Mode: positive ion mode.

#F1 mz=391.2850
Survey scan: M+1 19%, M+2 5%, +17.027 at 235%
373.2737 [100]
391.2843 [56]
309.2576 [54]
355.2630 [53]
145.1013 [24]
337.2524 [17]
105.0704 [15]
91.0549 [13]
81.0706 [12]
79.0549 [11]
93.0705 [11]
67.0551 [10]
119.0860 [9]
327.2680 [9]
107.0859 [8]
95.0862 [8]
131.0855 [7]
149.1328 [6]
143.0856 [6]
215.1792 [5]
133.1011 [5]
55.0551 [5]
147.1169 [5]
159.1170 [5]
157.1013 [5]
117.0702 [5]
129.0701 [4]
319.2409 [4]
Ion formula C24H39O4+; adduct and structure open. Retention 190 s.
Annotated peaks: 55.0551 C4H7+; 67.0551 C5H7+; 79.0549 C6H7+; 81.0706 C6H9+; 91.0549 C7H7+; 93.0705 C7H9+; 95.0862 C7H11+; 105.0704 C8H9+; 107.0859 C8H11+; 117.0702 C9H9+; 119.0860 C9H11+; 129.0701 C10H9+; 131.0855 C10H11+; 133.1011 C10H13+; 143.0856 C11H11+; 145.1013 C11H13+; 147.1169 C11H15+; 149.1328 C11H17+; 157.1013 C12H13+; 159.1170 C12H15+; 215.1792 C16H23+; 309.2576 C23H33+ loss of CH6O4; 319.2409 C24H31+ loss of H8O4; 327.2680 C23H35O+ loss of CH2O2 + H2O; 337.2524 C24H33O+ loss of 3 H2O; 355.2630 C24H35O2+ loss of 2 H2O; 373.2737 C24H37O3+ loss of H2O; 391.2843 precursor

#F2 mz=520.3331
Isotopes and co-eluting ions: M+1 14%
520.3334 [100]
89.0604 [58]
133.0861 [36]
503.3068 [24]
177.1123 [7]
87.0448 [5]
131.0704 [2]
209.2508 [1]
[M+NH4]+, C22H46O12, O(CCOCCOCCO)CCOCCOCCOCCOCCOCCOCCOCCO, undecaethylene glycol [level 2] No standard was run, so an isomer is possible. Retention 193 s.
Annotated peaks: 87.0448 C4H7O2+; 89.0604 C4H9O2+ from *CCOCCO; 131.0704 C6H11O3+; 133.0861 C6H13O3+ from *CCOCCOCCO; 177.1123 C8H17O4+ from *CCOCCOCCOCCO; 503.3068 C22H47O12+ loss of NH3; 520.3334 precursor

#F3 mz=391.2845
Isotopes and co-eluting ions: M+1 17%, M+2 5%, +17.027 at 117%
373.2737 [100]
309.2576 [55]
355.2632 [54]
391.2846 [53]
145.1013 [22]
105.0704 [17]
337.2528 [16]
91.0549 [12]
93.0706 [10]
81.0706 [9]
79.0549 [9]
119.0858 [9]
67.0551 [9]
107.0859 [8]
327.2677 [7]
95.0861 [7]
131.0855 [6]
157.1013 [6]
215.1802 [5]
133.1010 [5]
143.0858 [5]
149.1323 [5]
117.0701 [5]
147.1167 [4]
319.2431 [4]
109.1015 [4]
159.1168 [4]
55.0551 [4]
Putatively 12-Ketolithocholic acid (C24H38O4, [M+H]+): CC(CCC(=O)O)C1CCC2C3CCC4CC(O)CCC4(C)C3CC(=O)C12C. Retention 197 s.
Annotated peaks: 79.0549 C6H7+; 81.0706 C6H9+; 91.0549 C7H7+; 93.0706 C7H9+; 95.0861 C7H11+; 105.0704 C8H9+; 107.0859 C8H11+; 109.1015 C8H13+; 117.0701 C9H9+; 119.0858 C9H11+; 131.0855 C10H11+; 133.1010 C10H13+; 143.0858 C11H11+; 145.1013 C11H13+; 147.1167 C11H15+; 149.1323 C11H17+; 157.1013 C12H13+; 159.1168 C12H15+; 215.1802 C16H23+; 309.2576 C23H33+ loss of CH6O4; 319.2431 C24H31+ loss of H8O4; 327.2677 C23H35O+ loss of CH2O2 + H2O; 337.2528 C24H33O+ loss of 3 H2O; 355.2632 C24H35O2+ loss of 2 H2O; 373.2737 C24H37O3+ loss of H2O; 391.2846 precursor

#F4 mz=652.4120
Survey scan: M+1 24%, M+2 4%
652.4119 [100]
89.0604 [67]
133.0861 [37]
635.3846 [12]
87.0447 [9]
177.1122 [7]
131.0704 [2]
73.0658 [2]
[M+NH4]+ of C28H58O15. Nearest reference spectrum HO-PEG14-OH, OCCOCCOCCOCCOCCOCCOCCOCCOCCOCCOCCOCCOCCOCCO; the fit is partial, so an isomer is as likely. Retention 197 s.
Annotated peaks: 73.0658 C4H9O+; 87.0447 C4H7O2+; 89.0604 C4H9O2+; 131.0704 C6H11O3+; 133.0861 C6H13O3+; 177.1122 C8H17O4+; 652.4119 precursor

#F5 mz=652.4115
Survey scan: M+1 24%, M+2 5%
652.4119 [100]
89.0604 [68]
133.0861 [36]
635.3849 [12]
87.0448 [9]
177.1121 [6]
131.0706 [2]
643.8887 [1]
Formula C28H58O15, ion [M+NH4]+. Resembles HO-PEG14-OH (O(CCOCCOCCOCCOCCOCCOCCO)CCOCCOCCOCCOCCOCCOCCO) but not peak for peak; possibly an isomer. Retention 199 s.
Annotated peaks: 87.0448 C4H7O2+; 89.0604 C4H9O2+; 131.0706 C6H11O3+; 133.0861 C6H13O3+; 177.1121 C8H17O4+; 635.3849 C28H59O15+ loss of NH3; 652.4119 precursor

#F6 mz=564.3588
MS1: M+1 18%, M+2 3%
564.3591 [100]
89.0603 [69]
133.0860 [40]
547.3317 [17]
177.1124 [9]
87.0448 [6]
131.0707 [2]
Neutral formula C24H50O13 ([M+NH4]+); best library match dodecaethylene glycol, SMILES OCCOCCOCCOCCOCCOCCOCCOCCOCCOCCOCCOCCO. No standard was run, so an isomer is possible. Retention 203 s.
Annotated peaks: 87.0448 C4H7O2+; 89.0603 C4H9O2+ from *CCOCCO; 131.0707 C6H11O3+; 133.0860 C6H13O3+ from *CCOCCOCCO; 177.1124 C8H17O4+ from *CCOCCOCCOCCO; 547.3317 C24H51O13+ loss of NH3; 564.3591 precursor

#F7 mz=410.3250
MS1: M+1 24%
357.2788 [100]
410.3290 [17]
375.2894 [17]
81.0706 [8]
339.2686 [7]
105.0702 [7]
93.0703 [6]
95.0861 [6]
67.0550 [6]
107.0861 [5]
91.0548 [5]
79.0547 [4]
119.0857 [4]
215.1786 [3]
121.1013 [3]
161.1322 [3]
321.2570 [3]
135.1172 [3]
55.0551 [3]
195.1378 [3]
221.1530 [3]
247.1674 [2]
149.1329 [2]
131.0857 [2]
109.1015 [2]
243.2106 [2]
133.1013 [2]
Tentative: ChenoDeoxyCholic acid (C24H40O4, [M+NH4]+), OC(=O)CCC(C)C1CCC2C3C(O)CC4CC(O)CCC4(C)C3CCC12C, or a close isomer. Could also be Deoxycholic acid (CC(CCC(=O)O)C1CCC2C3CCC4CC(O)CCC4(C)C3CC(O)C12C). Retention 209 s.
Annotated peaks: 67.0550 C5H7+; 79.0547 C6H7+; 81.0706 C6H9+; 91.0548 C7H7+; 93.0703 C7H9+; 95.0861 C7H11+; 105.0702 C8H9+; 107.0861 C8H11+; 109.1015 C8H13+; 119.0857 C9H11+; 121.1013 C9H13+; 131.0857 C10H11+; 133.1013 C10H13+; 135.1172 C10H15+; 149.1329 C11H17+; 161.1322 C12H17+; 195.1378 C12H19O2+; 215.1786 C16H23+; 221.1530 C14H21O2+; 321.2570 C24H33+ loss of H11NO4; 339.2686 C24H35O+ loss of H9NO3; 357.2788 C24H37O2+ loss of 2 H2O + NH3; 375.2894 C24H39O3+ loss of H2O + NH3; 410.3290 precursor

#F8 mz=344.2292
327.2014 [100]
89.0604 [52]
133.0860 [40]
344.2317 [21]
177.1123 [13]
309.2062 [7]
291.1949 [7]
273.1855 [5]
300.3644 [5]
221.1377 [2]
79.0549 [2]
C14H30O8, seen as [M+NH4]+; assigned to heptaethylene glycol, OCCOCCOCCOCCOCCOCCOCCO. Retention 213 s.
Annotated peaks: 89.0604 C4H9O2+ from *CCOCCO; 133.0860 C6H13O3+ from *CCOCCOCCO; 177.1123 C8H17O4+ from *CCOCCOCCOCCO; 327.2014 C14H31O8+ loss of NH3; 344.2317 precursor
Chance of each structure for C14H30O8 [M+NH4]+: heptaethylene glycol, OCCOCCOCCOCCOCCOCCOCCO: 91%; other: 9%

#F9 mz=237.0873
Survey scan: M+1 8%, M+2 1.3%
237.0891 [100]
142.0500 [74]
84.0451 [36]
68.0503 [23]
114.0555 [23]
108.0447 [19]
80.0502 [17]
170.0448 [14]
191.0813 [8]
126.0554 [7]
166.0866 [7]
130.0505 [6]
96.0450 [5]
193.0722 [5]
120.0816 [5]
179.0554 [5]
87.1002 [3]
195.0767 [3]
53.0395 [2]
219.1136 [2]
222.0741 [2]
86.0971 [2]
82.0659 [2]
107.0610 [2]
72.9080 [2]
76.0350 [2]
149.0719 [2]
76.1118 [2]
Best ion formula, uncertain: C11H13N2O4+. Retention 318 s.
Annotated peaks: 68.0503 C4H6N+; 80.0502 C5H6N+; 84.0451 C4H6NO+; 96.0450 C5H6NO+; 108.0447 C6H6NO+; 114.0555 C5H8NO2+; 120.0816 C8H10N+; 126.0554 C6H8NO2+; 130.0505 C5H8NO3+; 142.0500 C6H8NO3+ loss of C5H5NO; 166.0866 C9H12NO2+ loss of C2HNO2; 170.0448 C7H8NO4+ loss of C4H5N; 191.0813 C10H11N2O2+ loss of CH2O2; 237.0891 precursor
Chance of each structure for C11H12N2O4 [M+H]+: O=C(CN1C(=O)CCC1C(=O)O)c1ccc[nH]1 (in silico): 16%; other: 84%

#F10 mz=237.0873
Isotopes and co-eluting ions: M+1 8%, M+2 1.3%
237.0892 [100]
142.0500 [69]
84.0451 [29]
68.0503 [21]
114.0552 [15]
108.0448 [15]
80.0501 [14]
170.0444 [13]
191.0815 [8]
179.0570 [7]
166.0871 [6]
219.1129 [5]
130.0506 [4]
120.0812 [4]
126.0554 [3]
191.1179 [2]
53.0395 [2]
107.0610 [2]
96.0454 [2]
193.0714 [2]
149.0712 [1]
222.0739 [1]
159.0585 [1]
Best ion formula, uncertain: C11H13N2O4+. Retention 318 s.
Annotated peaks: 68.0503 C4H6N+; 80.0501 C5H6N+; 84.0451 C4H6NO+; 108.0448 C6H6NO+; 114.0552 C5H8NO2+; 120.0812 C8H10N+; 130.0506 C5H8NO3+; 142.0500 C6H8NO3+ loss of C5H5NO; 166.0871 C9H12NO2+ loss of C2HNO2; 170.0444 C7H8NO4+ loss of C4H5N; 179.0570 C9H9NO3+•; 191.0815 C10H11N2O2+ loss of CH2O2; 237.0892 precursor
Chance of each structure for C11H12N2O4 [M+H]+: O=C(CN1C(=O)CCC1C(=O)O)c1ccc[nH]1 (in silico): 16%; other: 84%

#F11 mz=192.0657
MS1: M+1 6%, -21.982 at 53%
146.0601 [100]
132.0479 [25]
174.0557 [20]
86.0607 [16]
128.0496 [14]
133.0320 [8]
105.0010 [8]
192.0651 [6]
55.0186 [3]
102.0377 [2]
C10H9NO3, [M+H]+: (2-oxo-2,3-dihydro-1H-indol-3-yl)acetic acid or an isomer (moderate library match). O=C(O)CC1C(=O)Nc2ccccc21 The spectrum does not separate it from O=C(O)Cc1c(O)[nH]c2ccccc12. Retention 321 s.
Annotated peaks: 128.0496 C9H6N+ loss of CH2O2 + H2O; 146.0601 C9H8NO+ loss of CH2O2; 174.0557 C10H8NO2+ loss of H2O; 192.0651 precursor

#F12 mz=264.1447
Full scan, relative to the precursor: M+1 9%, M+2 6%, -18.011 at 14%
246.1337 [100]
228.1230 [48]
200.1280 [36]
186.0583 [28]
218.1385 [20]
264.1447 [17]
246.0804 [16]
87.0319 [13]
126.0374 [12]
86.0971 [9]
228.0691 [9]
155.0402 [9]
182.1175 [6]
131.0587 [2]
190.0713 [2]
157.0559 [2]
Likely formula C11H21NO6 ([M+H]+, ion C11H22NO6+). Retention 343 s.
Annotated peaks: 86.0971 C5H12N+; 182.1175 C10H16NO2+ loss of CH6O4; 200.1280 C10H18NO3+ loss of CH2O2 + H2O; 218.1385 C10H20NO4+ loss of CH2O2; 228.1230 C11H18NO4+ loss of 2 H2O; 246.1337 C11H20NO5+ loss of H2O; 264.1447 precursor
Chance of each structure for C11H21NO6 [M+H]+: CC(C)CC(NC(C=O)C(O)C(O)CO)C(=O)O (in silico): 7%; CC(C)CC(NCC(=O)C(O)C(O)CO)C(=O)O: 4%; other: 89%

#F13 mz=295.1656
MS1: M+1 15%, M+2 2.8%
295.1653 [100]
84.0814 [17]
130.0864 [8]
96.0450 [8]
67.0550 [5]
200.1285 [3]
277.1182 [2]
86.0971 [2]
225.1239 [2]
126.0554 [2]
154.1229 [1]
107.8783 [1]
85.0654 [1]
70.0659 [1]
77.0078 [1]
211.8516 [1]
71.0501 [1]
Ion formula C15H23N2O4+; adduct and structure open. Retention 343 s.
Annotated peaks: 67.0550 C5H7+; 84.0814 C5H10N+; 86.0971 C5H12N+; 96.0450 C5H6NO+; 126.0554 C6H8NO2+; 130.0864 C6H12NO2+; 154.1229 C9H16NO+; 200.1285 C10H18NO3+ loss of C5H5NO; 225.1239 C11H17N2O3+ loss of C4H6O; 295.1653 precursor

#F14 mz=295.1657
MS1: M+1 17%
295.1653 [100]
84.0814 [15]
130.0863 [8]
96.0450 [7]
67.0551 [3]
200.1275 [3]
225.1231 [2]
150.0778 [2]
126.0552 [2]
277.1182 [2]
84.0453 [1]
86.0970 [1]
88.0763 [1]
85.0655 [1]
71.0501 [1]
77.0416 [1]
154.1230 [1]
Ion formula C15H23N2O4+; adduct and structure open. Retention 353 s.
Annotated peaks: 67.0551 C5H7+; 71.0501 C4H7O+; 84.0453 C4H6NO+; 84.0814 C5H10N+; 85.0655 C5H9O+; 86.0970 C5H12N+; 88.0763 C4H10NO+; 96.0450 C5H6NO+; 126.0552 C6H8NO2+; 130.0863 C6H12NO2+; 154.1230 C9H16NO+; 200.1275 C10H18NO3+ loss of C5H5NO; 225.1231 C11H17N2O3+ loss of C4H6O; 295.1653 precursor

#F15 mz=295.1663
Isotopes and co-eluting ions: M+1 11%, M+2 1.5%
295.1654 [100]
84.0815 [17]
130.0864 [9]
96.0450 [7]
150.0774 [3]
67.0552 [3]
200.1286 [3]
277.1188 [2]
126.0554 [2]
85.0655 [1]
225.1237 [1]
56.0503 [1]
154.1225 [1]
Ion formula C15H23N2O4+; adduct and structure open. Class: Carboxylic acids and derivatives. Retention 355 s.
Annotated peaks: 56.0503 C3H6N+; 67.0552 C5H7+; 84.0815 C5H10N+; 85.0655 C5H9O+; 96.0450 C5H6NO+; 126.0554 C6H8NO2+; 130.0864 C6H12NO2+; 150.0774 C5H12NO4+; 200.1286 C10H18NO3+ loss of C5H5NO; 225.1237 C11H17N2O3+ loss of C4H6O; 295.1654 precursor

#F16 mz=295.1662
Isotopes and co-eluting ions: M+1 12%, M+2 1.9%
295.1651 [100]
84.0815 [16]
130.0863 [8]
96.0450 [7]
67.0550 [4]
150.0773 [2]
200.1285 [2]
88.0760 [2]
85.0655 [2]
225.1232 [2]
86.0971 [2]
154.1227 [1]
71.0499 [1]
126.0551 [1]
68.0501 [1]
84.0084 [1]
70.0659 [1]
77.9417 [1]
Ion formula C15H23N2O4+; adduct and structure open. Class: Carboxylic acids and derivatives. Retention 358 s.
Annotated peaks: 67.0550 C5H7+; 71.0499 C4H7O+; 84.0815 C5H10N+; 85.0655 C5H9O+; 86.0971 C5H12N+; 88.0760 C4H10NO+; 96.0450 C5H6NO+; 126.0551 C6H8NO2+; 130.0863 C6H12NO2+; 150.0773 C5H12NO4+; 154.1227 C9H16NO+; 200.1285 C10H18NO3+ loss of C5H5NO; 225.1232 C11H17N2O3+ loss of C4H6O; 295.1651 precursor

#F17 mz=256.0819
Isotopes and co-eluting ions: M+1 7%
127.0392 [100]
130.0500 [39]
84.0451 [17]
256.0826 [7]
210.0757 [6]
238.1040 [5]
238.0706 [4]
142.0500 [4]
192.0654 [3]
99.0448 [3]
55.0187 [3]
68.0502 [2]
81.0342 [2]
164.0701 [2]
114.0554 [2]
Likely formula C11H13NO6 ([M+H]+, ion C11H14NO6+). Class: Carboxylic acids and derivatives. Retention 366 s.
Annotated peaks: 84.0451 C4H6NO+; 127.0392 C6H7O3+; 130.0500 C5H8NO3+; 210.0757 C10H12NO4+ loss of CH2O2; 256.0826 precursor

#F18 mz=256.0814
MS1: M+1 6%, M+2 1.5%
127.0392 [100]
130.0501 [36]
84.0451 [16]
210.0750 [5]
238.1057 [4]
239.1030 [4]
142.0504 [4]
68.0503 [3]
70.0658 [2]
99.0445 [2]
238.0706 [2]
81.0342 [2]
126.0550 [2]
Likely formula C11H13NO6 ([M+H]+, ion C11H14NO6+). Class: Carboxylic acids and derivatives. Retention 374 s.
Annotated peaks: 84.0451 C4H6NO+; 127.0392 C6H7O3+; 130.0501 C5H8NO3+; 210.0750 C10H12NO4+ loss of CH2O2

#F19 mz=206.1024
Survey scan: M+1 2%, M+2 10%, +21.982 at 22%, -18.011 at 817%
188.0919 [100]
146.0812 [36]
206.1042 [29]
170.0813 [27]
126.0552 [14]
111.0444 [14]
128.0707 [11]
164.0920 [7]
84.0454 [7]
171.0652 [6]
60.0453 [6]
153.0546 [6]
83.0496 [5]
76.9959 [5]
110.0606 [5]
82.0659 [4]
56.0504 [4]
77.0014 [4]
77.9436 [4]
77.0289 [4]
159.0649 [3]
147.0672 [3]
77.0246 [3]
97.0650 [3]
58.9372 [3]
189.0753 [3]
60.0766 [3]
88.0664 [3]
Likely formula C8H15NO5 ([M+H]+, ion C8H16NO5+). Class: Organooxygen compounds. Retention 376 s.
Annotated peaks: 60.0453 C2H6NO+; 82.0659 C5H8N+; 83.0496 C5H7O+; 84.0454 C4H6NO+; 110.0606 C6H8NO+ loss of C2H8O4; 111.0444 C6H7O2+ loss of C2H9NO3; 126.0552 C6H8NO2+ loss of C2H8O3; 128.0707 C6H10NO2+ loss of C2H6O3; 146.0812 C6H12NO3+ loss of C2H4O2; 153.0546 C8H9O3+ loss of 2 H2O + NH3; 164.0920 C6H14NO4+ loss of C2H2O; 170.0813 C8H12NO3+ loss of 2 H2O; 171.0652 C8H11O4+ loss of H2O + NH3; 188.0919 C8H14NO4+ loss of H2O; 206.1042 precursor
Chance of each structure: 1-Deoxy-N-acetylglucosamine, CC(=O)NC1COC(CO)C(O)C1O as [M+H]+: 24%; N-(1,3,4,5,6-pentahydroxyhexan-2-yl)acetamide, CC(=O)NC(CO)C(O)C(O)C(O)CO as [M+H-H2O]+: 8%; CC(=O)NC1C(O)COC(CO)C1O as [M+H]+: 7%; CC(=O)NCC1OC(CO)C(O)C1O as [M+H]+: 6%; CC(=O)NC1COC(C(O)CO)C1O as [M+H]+: 5%; other: 50%

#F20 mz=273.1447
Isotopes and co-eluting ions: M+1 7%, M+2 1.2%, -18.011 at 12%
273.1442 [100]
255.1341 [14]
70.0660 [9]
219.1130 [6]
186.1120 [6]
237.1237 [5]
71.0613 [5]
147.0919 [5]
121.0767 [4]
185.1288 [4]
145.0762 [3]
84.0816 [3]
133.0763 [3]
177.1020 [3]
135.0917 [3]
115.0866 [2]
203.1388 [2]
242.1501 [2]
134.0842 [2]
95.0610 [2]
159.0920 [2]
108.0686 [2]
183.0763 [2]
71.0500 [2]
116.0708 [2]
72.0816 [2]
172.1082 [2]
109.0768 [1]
Best ion formula, uncertain: C12H21N2O5+. Retention 394 s.
Annotated peaks: 70.0660 C4H8N+; 71.0500 C4H7O+; 71.0613 C3H7N2+; 72.0816 C4H10N+; 84.0816 C5H10N+; 95.0610 C5H7N2+; 108.0686 C6H8N2+•; 109.0768 C6H9N2+; 115.0866 C5H11N2O+; 116.0708 C5H10NO2+; 121.0767 C7H9N2+; 133.0763 C8H9N2+; 134.0842 C8H10N2+•; 135.0917 C8H11N2+; 145.0762 C9H9N2+; 147.0919 C9H11N2+; 159.0920 C10H11N2+; 177.1020 C10H13N2O+ loss of C2H8O4; 183.0763 C8H11N2O3+ loss of C4H10O2; 185.1288 C9H17N2O2+ loss of C3H4O3; 186.1120 C9H16NO3+ loss of C3H5NO2; 203.1388 C9H19N2O3+ loss of C3H2O2; 219.1130 C12H15N2O2+ loss of 3 H2O; 237.1237 C12H17N2O3+ loss of 2 H2O; 255.1341 C12H19N2O4+ loss of H2O; 273.1442 precursor

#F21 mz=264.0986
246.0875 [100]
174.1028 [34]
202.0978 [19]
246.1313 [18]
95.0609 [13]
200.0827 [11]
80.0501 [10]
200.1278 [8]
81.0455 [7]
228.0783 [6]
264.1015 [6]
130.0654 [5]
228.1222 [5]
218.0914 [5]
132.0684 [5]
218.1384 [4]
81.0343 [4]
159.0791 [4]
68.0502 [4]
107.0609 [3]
Likely formula C12H13N3O4 ([M+H]+, ion C12H14N3O4+). Retention 401 s.
Annotated peaks: 80.0501 C5H6N+; 81.0343 C5H5O+; 81.0455 C4H5N2+; 95.0609 C5H7N2+; 130.0654 C9H8N+; 174.1028 C10H12N3+ loss of C2H2O4; 200.0827 C11H10N3O+ loss of CH2O2 + H2O; 202.0978 C11H12N3O+ loss of CH2O3; 218.0914 C11H12N3O2+ loss of CH2O2; 228.0783 C12H10N3O2+ loss of 2 H2O; 246.0875 C12H12N3O3+ loss of H2O
Chance of each structure for C12H13N3O4 [M+H]+: O=Cc1ccc(CO)n1C(Cc1cnc[nH]1)C(=O)O (in silico): 15%; other: 85%

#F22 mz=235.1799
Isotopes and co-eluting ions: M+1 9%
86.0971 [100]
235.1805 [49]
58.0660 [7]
Likely formula C14H22N2O ([M+H]+, ion C14H23N2O+). Retention 410 s.
Annotated peaks: 58.0660 C3H8N+; 86.0971 C5H12N+; 235.1805 precursor

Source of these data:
Species: Homo sapiens
Mass spectrometer: Thermo Q Exactive HF hybrid Orbitrap
Material: feces
Clinical group: not peanut allergic (tolerant)
This injection: allergic infant: Tolerant 8 yrs; chromatography: HILIC; SeQuant ZIC-pHILIC (150 x 2.1 mm,5um)
Title: Stool global metabolite levels in peanut allergy (Part 2)
